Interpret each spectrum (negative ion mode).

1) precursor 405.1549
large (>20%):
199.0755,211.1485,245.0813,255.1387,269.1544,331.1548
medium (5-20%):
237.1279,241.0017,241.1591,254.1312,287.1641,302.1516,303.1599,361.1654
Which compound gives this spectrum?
The ion is C21H25O8-.

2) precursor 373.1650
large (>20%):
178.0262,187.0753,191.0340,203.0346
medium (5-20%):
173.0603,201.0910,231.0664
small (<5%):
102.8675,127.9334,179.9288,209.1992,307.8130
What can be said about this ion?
C21H25O6-; most likely C21H26O6 as [M-H]-. No structure assigned.
Structure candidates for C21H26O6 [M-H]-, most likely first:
- CC(=CCc1c(O)c(C)c2c(c1O)C(=O)OC2)CCC=C(C)CCC(=O)O 30%
- CCOC(=O)CC1CCCC1=CCc1c(O)c2c(c(C)c1OC)COC2=O 5%
- COC(=O)CC1CCCCC1=CCc1c(O)c2c(c(C)c1OC)COC2=O 4%
- COc1c(C)c2c(c(O)c1CC=C(C)C1CCCCC1C(=O)O)C(=O)OC2 4%
- none of these 57%

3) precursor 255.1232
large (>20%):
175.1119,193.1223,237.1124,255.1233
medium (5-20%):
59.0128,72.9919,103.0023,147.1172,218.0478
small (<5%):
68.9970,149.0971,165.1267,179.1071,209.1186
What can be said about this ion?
The ion is C13H19O5-.

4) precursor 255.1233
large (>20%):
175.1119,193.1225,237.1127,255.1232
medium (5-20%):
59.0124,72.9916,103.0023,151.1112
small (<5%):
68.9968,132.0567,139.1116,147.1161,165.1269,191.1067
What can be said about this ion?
The ion is C13H19O5-.

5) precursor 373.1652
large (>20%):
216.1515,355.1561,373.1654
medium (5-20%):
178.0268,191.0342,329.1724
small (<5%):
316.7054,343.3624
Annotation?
C21H25O6-; most likely C21H26O6 as [M-H]-. No structure assigned.
Structure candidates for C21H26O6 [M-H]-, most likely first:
- CC(=CCc1c(O)c(C)c2c(c1O)C(=O)OC2)CCC=C(C)CCC(=O)O 21%
- COc1c(C)c2c(c(O)c1CC=CC1CCCCCC1C(=O)O)C(=O)OC2 7%
- COc1c(C)c2c(c(O)c1CC=C(C)C1CCCCC1C(=O)O)C(=O)OC2 4%
- COC(=O)CC1CCCCC1=CCc1c(O)c2c(c(C)c1OC)COC2=O 4%
- CCC(C(=O)O)C1CCCC1=CCc1c(O)c2c(c(C)c1OC)COC2=O 3%
- none of these 61%

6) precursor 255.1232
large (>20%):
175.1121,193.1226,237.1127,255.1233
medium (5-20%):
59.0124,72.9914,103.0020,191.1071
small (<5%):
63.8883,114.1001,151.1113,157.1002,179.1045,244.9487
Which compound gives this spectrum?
The ion is C13H19O5-.

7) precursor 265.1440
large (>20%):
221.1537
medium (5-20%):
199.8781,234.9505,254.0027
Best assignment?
The ion is C15H21O4-.

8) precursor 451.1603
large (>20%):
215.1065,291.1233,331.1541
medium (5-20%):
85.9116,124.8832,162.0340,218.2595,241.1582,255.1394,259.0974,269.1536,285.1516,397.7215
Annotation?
The ion is C22H27O10-.

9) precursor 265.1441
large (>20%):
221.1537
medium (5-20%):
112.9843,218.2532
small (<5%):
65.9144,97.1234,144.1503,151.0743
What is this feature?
The ion is C15H21O4-.

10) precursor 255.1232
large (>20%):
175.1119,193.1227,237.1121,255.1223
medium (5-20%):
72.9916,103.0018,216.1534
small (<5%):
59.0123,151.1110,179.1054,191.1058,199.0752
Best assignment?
The ion is C13H19O5-.

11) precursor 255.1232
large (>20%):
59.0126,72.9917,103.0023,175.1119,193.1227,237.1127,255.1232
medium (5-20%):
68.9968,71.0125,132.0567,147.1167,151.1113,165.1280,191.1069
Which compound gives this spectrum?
The ion is C13H19O5-.

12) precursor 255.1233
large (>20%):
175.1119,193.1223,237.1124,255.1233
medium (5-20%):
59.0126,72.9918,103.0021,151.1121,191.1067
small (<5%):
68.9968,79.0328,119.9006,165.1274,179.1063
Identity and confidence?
The ion is C13H19O5-.

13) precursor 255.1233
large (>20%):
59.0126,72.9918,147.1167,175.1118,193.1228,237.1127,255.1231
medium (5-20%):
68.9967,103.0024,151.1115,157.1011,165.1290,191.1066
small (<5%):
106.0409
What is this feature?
The ion is C13H19O5-.

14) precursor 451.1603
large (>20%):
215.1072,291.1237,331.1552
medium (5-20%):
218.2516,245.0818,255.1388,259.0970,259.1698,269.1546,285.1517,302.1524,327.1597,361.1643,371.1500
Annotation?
The ion is C22H27O10-.

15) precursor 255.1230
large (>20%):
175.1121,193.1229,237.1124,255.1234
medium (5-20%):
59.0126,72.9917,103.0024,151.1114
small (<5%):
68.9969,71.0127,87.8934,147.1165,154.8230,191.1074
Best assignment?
The ion is C13H19O5-.

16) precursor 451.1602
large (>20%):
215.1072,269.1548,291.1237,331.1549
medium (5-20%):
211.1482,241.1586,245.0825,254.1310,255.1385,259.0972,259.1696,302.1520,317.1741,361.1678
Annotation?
The ion is C22H27O10-.

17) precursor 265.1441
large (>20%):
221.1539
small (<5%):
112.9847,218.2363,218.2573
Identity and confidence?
The ion is C15H21O4-.

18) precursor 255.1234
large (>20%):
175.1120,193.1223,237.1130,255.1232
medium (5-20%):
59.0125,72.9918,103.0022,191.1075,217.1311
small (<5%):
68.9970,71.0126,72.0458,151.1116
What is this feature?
The ion is C13H19O5-.

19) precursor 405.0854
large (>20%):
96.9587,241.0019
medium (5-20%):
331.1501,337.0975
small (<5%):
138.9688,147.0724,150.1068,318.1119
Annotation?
C16H21O10S-; most likely C16H22O10S as [M-H]-. No structure assigned.
Structure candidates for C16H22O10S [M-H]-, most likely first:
- C=CCc1ccc(OC2OC(COS(=O)(=O)O)C(O)C(O)C2O)c(OC)c1 (in silico) 12%
- none of these 88%

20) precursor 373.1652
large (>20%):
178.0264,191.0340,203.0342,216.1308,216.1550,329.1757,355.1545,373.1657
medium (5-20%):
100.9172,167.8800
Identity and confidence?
C21H25O6-; most likely C21H26O6 as [M-H]-. No structure assigned.
Structure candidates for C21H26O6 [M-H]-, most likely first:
- CC(=CCc1c(O)c(C)c2c(c1O)C(=O)OC2)CCC=C(C)CCC(=O)O 37%
- COc1c(C)c2c(c(O)c1CC=C(C)C1CCCCC1C(=O)O)C(=O)OC2 10%
- COc1c(C)c2c(c(O)c1CC=C1CCCCC1C(C)C(=O)O)C(=O)OC2 3%
- none of these 50%

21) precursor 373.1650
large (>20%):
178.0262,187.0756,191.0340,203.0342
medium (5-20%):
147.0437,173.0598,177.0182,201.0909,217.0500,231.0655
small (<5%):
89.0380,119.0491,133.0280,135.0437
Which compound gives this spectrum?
C21H25O6-; most likely C21H26O6 as [M-H]-. No structure assigned.
Structure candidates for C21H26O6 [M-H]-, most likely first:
- CC(=CCc1c(O)c(C)c2c(c1O)C(=O)OC2)CCC=C(C)CCC(=O)O 30%
- CCOC(=O)CC1CCCC1=CCc1c(O)c2c(c(C)c1OC)COC2=O 5%
- COC(=O)CC1CCCCC1=CCc1c(O)c2c(c(C)c1OC)COC2=O 4%
- COc1c(C)c2c(c(O)c1CC=C(C)C1CCCCC1C(=O)O)C(=O)OC2 4%
- none of these 57%

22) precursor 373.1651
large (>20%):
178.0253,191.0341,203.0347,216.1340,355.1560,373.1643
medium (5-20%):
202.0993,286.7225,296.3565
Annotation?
C21H25O6-; most likely C21H26O6 as [M-H]-. No structure assigned. Class: Prenol lipids.
Structure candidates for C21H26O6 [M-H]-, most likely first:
- CC(=CCc1c(O)c(C)c2c(c1O)C(=O)OC2)CCC=C(C)CCC(=O)O 40%
- COc1c(C)c2c(c(O)c1CC=C(C)C1CCCCC1C(=O)O)C(=O)OC2 4%
- CCC(C(=O)O)C1CCCC1=CCc1c(O)c2c(c(C)c1OC)COC2=O 3%
- none of these 53%

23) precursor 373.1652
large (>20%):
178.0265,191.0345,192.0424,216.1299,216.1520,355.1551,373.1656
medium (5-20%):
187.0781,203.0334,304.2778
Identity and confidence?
C21H25O6-; most likely C21H26O6 as [M-H]-. No structure assigned.
Structure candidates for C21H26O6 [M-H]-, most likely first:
- CC(=CCc1c(O)c(C)c2c(c1O)C(=O)OC2)CCC=C(C)CCC(=O)O 37%
- COc1c(C)c2c(c(O)c1CC=C(C)C1CCCCC1C(=O)O)C(=O)OC2 10%
- COc1c(C)c2c(c(O)c1CC=C1CCCCC1C(C)C(=O)O)C(=O)OC2 3%
- none of these 50%

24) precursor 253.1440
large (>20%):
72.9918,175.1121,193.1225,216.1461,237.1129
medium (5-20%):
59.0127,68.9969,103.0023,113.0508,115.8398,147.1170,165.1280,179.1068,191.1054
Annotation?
The ion is C14H21O4-.

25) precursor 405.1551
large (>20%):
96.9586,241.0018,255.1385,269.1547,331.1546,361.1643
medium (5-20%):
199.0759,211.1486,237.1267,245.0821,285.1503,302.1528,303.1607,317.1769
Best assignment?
The ion is C21H25O8-.

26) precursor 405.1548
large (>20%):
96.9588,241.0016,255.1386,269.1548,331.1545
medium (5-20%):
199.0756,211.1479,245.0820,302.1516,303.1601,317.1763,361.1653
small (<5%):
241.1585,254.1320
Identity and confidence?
The ion is C21H25O8-.

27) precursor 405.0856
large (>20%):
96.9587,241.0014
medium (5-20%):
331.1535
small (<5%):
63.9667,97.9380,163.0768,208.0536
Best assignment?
C16H21O10S-; most likely C16H22O10S as [M-H]-. No structure assigned.
Structure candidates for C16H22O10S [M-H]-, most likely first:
- C=CCc1ccc(OC2OC(COS(=O)(=O)O)C(O)C(O)C2O)c(OC)c1 (in silico) 12%
- none of these 88%

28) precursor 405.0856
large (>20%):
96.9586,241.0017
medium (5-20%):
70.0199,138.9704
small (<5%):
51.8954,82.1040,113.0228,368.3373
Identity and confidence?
C16H21O10S-; most likely C16H22O10S as [M-H]-. No structure assigned.
Structure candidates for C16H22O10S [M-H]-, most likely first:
- C=CCc1ccc(OC2OC(COS(=O)(=O)O)C(O)C(O)C2O)c(OC)c1 (in silico) 12%
- none of these 88%

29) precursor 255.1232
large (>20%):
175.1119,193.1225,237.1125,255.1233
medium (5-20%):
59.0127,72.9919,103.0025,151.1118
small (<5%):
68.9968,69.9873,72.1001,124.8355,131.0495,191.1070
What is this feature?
The ion is C13H19O5-.

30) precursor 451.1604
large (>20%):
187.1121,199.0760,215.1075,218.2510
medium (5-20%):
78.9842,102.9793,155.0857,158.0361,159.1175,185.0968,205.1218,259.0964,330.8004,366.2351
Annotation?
The ion is C22H27O10-. Another ion of the same compound would help confirm this.

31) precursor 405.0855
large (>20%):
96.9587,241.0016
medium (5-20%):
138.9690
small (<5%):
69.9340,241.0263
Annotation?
C16H21O10S-; most likely C16H22O10S as [M-H]-. No structure assigned.
Structure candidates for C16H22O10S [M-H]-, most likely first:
- C=CCc1ccc(OC2OC(COS(=O)(=O)O)C(O)C(O)C2O)c(OC)c1 (in silico) 12%
- none of these 88%

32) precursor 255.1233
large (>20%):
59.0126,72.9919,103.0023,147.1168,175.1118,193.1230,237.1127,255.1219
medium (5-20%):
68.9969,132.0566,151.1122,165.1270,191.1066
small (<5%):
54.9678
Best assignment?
The ion is C13H19O5-.

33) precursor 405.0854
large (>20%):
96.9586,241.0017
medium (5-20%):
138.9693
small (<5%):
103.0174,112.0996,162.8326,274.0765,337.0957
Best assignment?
C16H21O10S-; most likely C16H22O10S as [M-H]-. No structure assigned.
Structure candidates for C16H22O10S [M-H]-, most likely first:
- C=CCc1ccc(OC2OC(COS(=O)(=O)O)C(O)C(O)C2O)c(OC)c1 (in silico) 12%
- none of these 88%
